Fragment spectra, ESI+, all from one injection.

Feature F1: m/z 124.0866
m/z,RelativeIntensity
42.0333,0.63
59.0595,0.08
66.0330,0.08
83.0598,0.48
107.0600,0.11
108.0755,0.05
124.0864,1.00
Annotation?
Composition C6H10N3+; not identified further. It comes off at 14.2 min.
Peak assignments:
42.0333: C2H4N+
59.0595: C2H7N2+
66.0330: C4H4N+
83.0598: C4H7N2+
107.0600: C6H7N2+
124.0864: C6H10N3+ precursor

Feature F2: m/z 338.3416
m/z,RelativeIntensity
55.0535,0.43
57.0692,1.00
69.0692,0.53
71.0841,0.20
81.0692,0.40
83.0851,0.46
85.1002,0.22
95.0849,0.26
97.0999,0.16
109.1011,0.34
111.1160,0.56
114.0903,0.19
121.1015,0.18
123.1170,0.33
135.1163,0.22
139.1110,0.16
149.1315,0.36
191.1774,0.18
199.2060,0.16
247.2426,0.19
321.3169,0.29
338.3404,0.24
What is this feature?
Level 3: C22H43NO | [M+H]+ | FA 22:1 amide or isomer. Compound class: fatty acid amide. It comes off at 14.2 min.
Peak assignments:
55.0535: C4H7+
57.0692: C4H9+
69.0692: C5H9+
81.0692: C6H9+
83.0851: C6H11+
85.1002: C6H13+
95.0849: C7H11+
109.1011: C8H13+
111.1160: C8H15+
114.0903: C6H12NO+
121.1015: C9H13+
123.1170: C9H15+
135.1163: C10H15+
139.1110: C9H15O+
149.1315: C11H17+
338.3404: C22H44NO+ precursor

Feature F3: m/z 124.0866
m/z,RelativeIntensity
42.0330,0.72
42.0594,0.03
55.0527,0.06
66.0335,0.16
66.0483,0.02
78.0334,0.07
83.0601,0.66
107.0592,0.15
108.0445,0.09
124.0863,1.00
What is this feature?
Composition C6H10N3+; not identified further. It comes off at 14.2 min.
Peak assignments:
42.0330: C2H4N+
66.0335: C4H4N+
78.0334: C5H4N+
83.0601: C4H7N2+
107.0592: C6H7N2+
124.0863: C6H10N3+ precursor

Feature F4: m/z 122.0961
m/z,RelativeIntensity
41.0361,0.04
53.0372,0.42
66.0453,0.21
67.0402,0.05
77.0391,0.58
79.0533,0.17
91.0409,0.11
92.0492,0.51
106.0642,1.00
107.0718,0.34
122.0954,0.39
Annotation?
Likely formula C8H11N ([M+H]+, ion C8H12N+). Likely class: Pyridines and derivatives. It comes off at 14.2 min.
Peak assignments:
77.0391: C6H5+
79.0533: C6H7+
92.0492: C6H6N+
106.0642: C7H8N+
107.0718: C7H9N+•
122.0954: C8H12N+ precursor
Chance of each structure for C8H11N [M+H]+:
9% 2,4,6-Trimethylpyridine, Cc1cc(C)nc(C)c1
7% 2,3,6-trimethylpyridine, Cc1ccc(C)c(C)n1
5% 2,4,5-trimethylpyridine, Cc1cc(C)c(C)cn1
4% 2,3,5-Trimethylpyridine, Cc1cnc(C)c(C)c1
75% other

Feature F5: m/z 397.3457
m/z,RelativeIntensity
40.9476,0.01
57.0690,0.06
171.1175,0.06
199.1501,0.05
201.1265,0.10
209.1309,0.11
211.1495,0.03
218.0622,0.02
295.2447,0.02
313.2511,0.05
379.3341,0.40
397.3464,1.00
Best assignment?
Composition C28H45O+; not identified further. It comes off at 14.2 min.
Peak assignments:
57.0690: C4H9+
201.1265: C14H17O+
209.1309: C16H17+
313.2511: C22H33O+
379.3341: C28H43+
397.3464: C28H45O+ precursor
Chance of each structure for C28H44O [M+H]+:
5% CC(CC1CCCCC1)C1CC=C2C3=C(CCC21C)C1(C)CCC(O)CC1CC3
5% CC(C)C(C)CCC(C)C1CCC2C3=CC=C4CC(O)CCC4(C)C3=CCC21C
4% CC(C)C(C)CC(O)C(C)C1CCC2=C3C=CC4=CCCCC4(C)C3CCC21C
86% other

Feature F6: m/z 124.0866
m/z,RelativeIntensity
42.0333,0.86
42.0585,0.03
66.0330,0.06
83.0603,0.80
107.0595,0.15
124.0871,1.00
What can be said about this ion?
Composition C6H10N3+; not identified further. It comes off at 14.2 min.
Peak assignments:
42.0333: C2H4N+
66.0330: C4H4N+
83.0603: C4H7N2+
107.0595: C6H7N2+
124.0871: C6H10N3+ precursor

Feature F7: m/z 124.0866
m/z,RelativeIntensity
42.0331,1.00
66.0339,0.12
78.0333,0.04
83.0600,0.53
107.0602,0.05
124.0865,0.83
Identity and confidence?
Composition C6H10N3+; not identified further. It comes off at 14.2 min.
Peak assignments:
42.0331: C2H4N+
66.0339: C4H4N+
83.0600: C4H7N2+
107.0602: C6H7N2+
124.0865: C6H10N3+ precursor

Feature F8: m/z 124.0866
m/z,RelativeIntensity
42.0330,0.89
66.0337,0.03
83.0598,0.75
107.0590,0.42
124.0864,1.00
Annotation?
Composition C6H10N3+; not identified further. It comes off at 14.3 min.
Peak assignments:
42.0330: C2H4N+
83.0598: C4H7N2+
124.0864: C6H10N3+ precursor

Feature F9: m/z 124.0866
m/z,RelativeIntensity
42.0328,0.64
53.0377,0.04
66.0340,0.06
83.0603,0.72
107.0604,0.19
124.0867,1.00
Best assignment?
Composition C6H10N3+; not identified further. It comes off at 14.3 min.
Peak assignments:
42.0328: C2H4N+
53.0377: C4H5+
66.0340: C4H4N+
83.0603: C4H7N2+
107.0604: C6H7N2+
124.0867: C6H10N3+ precursor

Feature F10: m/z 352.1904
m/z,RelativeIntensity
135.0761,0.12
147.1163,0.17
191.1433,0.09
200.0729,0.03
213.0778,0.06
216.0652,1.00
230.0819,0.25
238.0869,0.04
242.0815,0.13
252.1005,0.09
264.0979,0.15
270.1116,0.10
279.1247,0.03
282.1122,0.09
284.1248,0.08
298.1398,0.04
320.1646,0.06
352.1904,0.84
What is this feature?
Composition C22H26NO3+; not identified further. It comes off at 14.3 min.
Peak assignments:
147.1163: C11H15+
191.1433: C13H19O+
216.0652: C12H10NO3+
230.0819: C13H12NO3+
242.0815: C14H12NO3+
252.1005: C16H14NO2+
270.1116: C16H16NO3+
282.1122: C17H16NO3+
320.1646: C21H22NO2+
352.1904: C22H26NO3+ precursor

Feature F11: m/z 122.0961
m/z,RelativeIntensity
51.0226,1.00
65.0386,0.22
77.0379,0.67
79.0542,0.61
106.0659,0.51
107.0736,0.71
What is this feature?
Likely formula C8H11N ([M+H]+, ion C8H12N+). It comes off at 14.3 min.
Peak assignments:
51.0226: C4H3+
65.0386: C5H5+
77.0379: C6H5+
79.0542: C6H7+
106.0659: C7H8N+
107.0736: C7H9N+•
Chance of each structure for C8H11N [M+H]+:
28% 2,4,6-Trimethylpyridine, Cc1cc(C)nc(C)c1
6% 2,3,6-trimethylpyridine, Cc1ccc(C)c(C)n1
4% 2,3,5-Trimethylpyridine, Cc1cnc(C)c(C)c1
62% other

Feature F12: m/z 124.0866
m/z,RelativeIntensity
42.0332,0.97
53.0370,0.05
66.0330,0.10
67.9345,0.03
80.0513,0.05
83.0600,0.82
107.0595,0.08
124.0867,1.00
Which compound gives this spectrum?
Composition C6H10N3+; not identified further. It comes off at 14.3 min.
Peak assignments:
42.0332: C2H4N+
66.0330: C4H4N+
83.0600: C4H7N2+
107.0595: C6H7N2+
124.0867: C6H10N3+ precursor

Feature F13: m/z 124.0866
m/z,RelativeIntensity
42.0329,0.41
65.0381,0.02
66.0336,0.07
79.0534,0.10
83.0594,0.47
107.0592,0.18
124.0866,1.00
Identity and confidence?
Composition C6H10N3+; not identified further. It comes off at 14.4 min.
Peak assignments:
42.0329: C2H4N+
65.0381: C5H5+
66.0336: C4H4N+
83.0594: C4H7N2+
107.0592: C6H7N2+
124.0866: C6H10N3+ precursor

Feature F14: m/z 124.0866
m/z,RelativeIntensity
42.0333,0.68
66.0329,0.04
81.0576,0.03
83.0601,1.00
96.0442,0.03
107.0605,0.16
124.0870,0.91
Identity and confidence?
Composition C6H10N3+; not identified further. It comes off at 14.4 min.
Peak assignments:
42.0333: C2H4N+
66.0329: C4H4N+
83.0601: C4H7N2+
107.0605: C6H7N2+
124.0870: C6H10N3+ precursor

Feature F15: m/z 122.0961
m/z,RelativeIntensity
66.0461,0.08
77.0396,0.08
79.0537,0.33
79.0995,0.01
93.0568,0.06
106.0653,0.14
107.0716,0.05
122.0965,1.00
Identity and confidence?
Likely formula C8H11N ([M+H]+, ion C8H12N+). Likely class: Pyridines and derivatives. It comes off at 14.4 min.
Peak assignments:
79.0537: C6H7+
93.0568: C6H7N+•
106.0653: C7H8N+
122.0965: C8H12N+ precursor
Chance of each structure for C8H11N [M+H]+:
19% 2,4,6-Trimethylpyridine, Cc1cc(C)nc(C)c1
6% 2,3,6-trimethylpyridine, Cc1ccc(C)c(C)n1
75% other

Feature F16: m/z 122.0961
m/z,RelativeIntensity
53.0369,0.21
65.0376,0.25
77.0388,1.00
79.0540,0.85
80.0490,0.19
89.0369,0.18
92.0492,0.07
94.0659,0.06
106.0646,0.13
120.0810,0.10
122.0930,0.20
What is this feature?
Likely formula C8H11N ([M+H]+, ion C8H12N+). Likely class: Pyridines and derivatives. It comes off at 14.4 min.
Peak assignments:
65.0376: C5H5+
77.0388: C6H5+
79.0540: C6H7+
80.0490: C5H6N+
92.0492: C6H6N+
94.0659: C6H8N+
106.0646: C7H8N+
Chance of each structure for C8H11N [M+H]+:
28% 2,4,6-Trimethylpyridine, Cc1cc(C)nc(C)c1
6% 2,3,6-trimethylpyridine, Cc1ccc(C)c(C)n1
4% 2,3,5-Trimethylpyridine, Cc1cnc(C)c(C)c1
62% other

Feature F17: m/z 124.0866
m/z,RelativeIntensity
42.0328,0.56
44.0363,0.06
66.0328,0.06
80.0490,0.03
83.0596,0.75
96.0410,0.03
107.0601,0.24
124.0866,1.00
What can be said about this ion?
Composition C6H10N3+; not identified further. It comes off at 14.4 min.
Peak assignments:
42.0328: C2H4N+
66.0328: C4H4N+
83.0596: C4H7N2+
107.0601: C6H7N2+
124.0866: C6H10N3+ precursor

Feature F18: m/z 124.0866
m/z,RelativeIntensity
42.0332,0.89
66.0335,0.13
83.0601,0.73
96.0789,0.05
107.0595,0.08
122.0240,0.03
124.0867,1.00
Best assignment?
Composition C6H10N3+; not identified further. It comes off at 14.4 min.
Peak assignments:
42.0332: C2H4N+
66.0335: C4H4N+
83.0601: C4H7N2+
107.0595: C6H7N2+
124.0867: C6H10N3+ precursor

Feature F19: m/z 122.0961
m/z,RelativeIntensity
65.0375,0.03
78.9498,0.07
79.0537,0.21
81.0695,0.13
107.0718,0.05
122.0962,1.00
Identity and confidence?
Composition C8H12N+; not identified further. Likely class: Pyridines and derivatives. It comes off at 14.4 min.
Peak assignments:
65.0375: C5H5+
79.0537: C6H7+
81.0695: C6H9+
107.0718: C7H9N+•
122.0962: C8H12N+ precursor

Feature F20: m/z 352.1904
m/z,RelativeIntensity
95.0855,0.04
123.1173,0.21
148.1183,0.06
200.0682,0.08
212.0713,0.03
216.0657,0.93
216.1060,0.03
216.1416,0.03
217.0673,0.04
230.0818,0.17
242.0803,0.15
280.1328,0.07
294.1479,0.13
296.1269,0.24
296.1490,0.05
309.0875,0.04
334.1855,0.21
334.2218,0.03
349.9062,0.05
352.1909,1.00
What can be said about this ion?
Composition C22H26NO3+; not identified further. It comes off at 14.5 min.
Peak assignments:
95.0855: C7H11+
123.1173: C9H15+
216.0657: C12H10NO3+
230.0818: C13H12NO3+
242.0803: C14H12NO3+
280.1328: C18H18NO2+
294.1479: C19H20NO2+
296.1269: C18H18NO3+
352.1909: C22H26NO3+ precursor

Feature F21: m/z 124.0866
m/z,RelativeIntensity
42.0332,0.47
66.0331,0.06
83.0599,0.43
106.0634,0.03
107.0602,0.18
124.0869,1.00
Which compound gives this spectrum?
Composition C6H10N3+; not identified further. It comes off at 14.5 min.
Peak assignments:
42.0332: C2H4N+
66.0331: C4H4N+
83.0599: C4H7N2+
107.0602: C6H7N2+
124.0869: C6H10N3+ precursor

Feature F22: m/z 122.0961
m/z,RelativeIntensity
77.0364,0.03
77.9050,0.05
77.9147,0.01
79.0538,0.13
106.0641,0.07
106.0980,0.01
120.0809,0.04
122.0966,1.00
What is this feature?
Likely formula C8H11N ([M+H]+, ion C8H12N+). Likely class: Pyridines and derivatives. It comes off at 14.5 min.
Peak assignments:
79.0538: C6H7+
106.0641: C7H8N+
122.0966: C8H12N+ precursor
Chance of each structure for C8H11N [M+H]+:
18% 2,4,6-Trimethylpyridine, Cc1cc(C)nc(C)c1
6% 2,3,6-trimethylpyridine, Cc1ccc(C)c(C)n1
5% 2,3,5-Trimethylpyridine, Cc1cnc(C)c(C)c1
4% 2,4,5-trimethylpyridine, Cc1cc(C)c(C)cn1
67% other

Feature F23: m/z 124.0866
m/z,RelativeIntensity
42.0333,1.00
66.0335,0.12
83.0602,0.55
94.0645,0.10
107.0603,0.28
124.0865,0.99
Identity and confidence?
Composition C6H10N3+; not identified further. It comes off at 14.5 min.
Peak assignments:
42.0333: C2H4N+
66.0335: C4H4N+
83.0602: C4H7N2+
107.0603: C6H7N2+
124.0865: C6H10N3+ precursor

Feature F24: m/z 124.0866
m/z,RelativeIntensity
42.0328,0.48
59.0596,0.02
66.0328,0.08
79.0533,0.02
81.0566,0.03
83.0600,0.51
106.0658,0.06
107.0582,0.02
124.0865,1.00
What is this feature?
Composition C6H10N3+; not identified further. It comes off at 14.6 min.
Peak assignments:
42.0328: C2H4N+
59.0596: C2H7N2+
66.0328: C4H4N+
83.0600: C4H7N2+
124.0865: C6H10N3+ precursor

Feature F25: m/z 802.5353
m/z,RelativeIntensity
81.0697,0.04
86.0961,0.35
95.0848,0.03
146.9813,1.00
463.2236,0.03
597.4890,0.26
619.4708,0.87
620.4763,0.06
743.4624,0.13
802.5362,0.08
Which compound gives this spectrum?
Composition C44H78NNaO8P+; not identified further. It comes off at 14.6 min.
Peak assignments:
86.0961: C5H12N+
146.9813: C2H5NaO4P+
743.4624: C41H69NaO8P+
802.5362: C44H78NNaO8P+ precursor

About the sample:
Source: Aspergillus section Flavi
Instrument: Agilent Quadrupole Time-of-Flight LC/MS
Extract: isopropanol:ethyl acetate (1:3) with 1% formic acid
Time: 7 days
Material: agar culture plugs
Medium: Czapek yeast agar (CYA)
Data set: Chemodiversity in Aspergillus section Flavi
